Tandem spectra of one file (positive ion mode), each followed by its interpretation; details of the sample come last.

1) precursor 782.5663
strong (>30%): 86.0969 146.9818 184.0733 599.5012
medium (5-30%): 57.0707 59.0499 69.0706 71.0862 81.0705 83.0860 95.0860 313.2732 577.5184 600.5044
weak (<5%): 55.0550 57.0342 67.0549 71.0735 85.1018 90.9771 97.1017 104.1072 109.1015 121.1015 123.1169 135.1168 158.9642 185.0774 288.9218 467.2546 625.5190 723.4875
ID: Main product ions: 599.5012 C37H68NaO4+, 146.9818 C2H5NaO4P+, 86.0969 C5H12N+. The ion is C42H82NNaO8P+. Class: Glycerophospholipids. It comes off at 4201 s.

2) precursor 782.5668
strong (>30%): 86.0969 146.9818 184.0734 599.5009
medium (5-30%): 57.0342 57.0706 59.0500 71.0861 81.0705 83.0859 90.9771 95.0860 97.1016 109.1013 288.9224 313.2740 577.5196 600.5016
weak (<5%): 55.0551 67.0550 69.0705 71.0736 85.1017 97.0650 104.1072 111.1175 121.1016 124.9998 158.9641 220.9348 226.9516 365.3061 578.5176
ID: Main product ions: 599.5009 C37H68NaO4+, 146.9818 C2H5NaO4P+, 86.0969 C5H12N+. The ion is C42H82NNaO8P+. It comes off at 4222 s.

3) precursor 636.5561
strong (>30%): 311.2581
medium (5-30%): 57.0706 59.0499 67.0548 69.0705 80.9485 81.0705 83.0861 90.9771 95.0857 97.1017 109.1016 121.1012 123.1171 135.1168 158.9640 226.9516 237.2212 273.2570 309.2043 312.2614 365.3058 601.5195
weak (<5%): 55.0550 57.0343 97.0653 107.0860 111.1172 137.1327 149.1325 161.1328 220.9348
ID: [M+NH4]+ of DG 16:1_20:2, C39H70O5 (rule-based lipid annotation). Chain lengths come from the fragments; sn-positions and double-bond positions are open. It comes off at 4241 s.

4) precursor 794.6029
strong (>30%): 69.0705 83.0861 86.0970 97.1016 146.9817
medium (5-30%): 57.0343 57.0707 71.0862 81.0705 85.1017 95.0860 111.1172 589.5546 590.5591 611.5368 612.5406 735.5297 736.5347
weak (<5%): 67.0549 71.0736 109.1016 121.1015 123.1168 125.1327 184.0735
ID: Fragment formulas: 735.5297 C41H77NaO7P+, 589.5546 C37H74NaO3+, 146.9817 C2H5NaO4P+, 97.1016 C7H13+, 86.0970 C5H12N+, 83.0861 C6H11+. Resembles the [M+Na]+ spectrum of PC 36:2 (m/z 808.5827); the precursor differs by +H2 -O. Formula C44H86NO7P, [M+Na]+. The formula is firmer than the structure. It comes off at 4267 s.

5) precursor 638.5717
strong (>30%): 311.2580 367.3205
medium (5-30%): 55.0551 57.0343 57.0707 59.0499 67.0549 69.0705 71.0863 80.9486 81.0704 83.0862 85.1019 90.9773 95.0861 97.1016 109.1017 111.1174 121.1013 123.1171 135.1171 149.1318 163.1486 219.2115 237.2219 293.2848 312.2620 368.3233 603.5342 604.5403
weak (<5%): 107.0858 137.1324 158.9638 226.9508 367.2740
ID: Fragments are those of a diacylglycerol. Mass fits DG 16:1_20:1, C39H72O5, as [M+NH4]+. Double-bond positions are not determined. It comes off at 4308 s.

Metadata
Source: Bathymodiolus azoricus
Acquired on: Q Exactive
Preparation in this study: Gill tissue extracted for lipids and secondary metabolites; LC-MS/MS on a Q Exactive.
Material: gill tissue
Dataset: Bathymodiolus comp
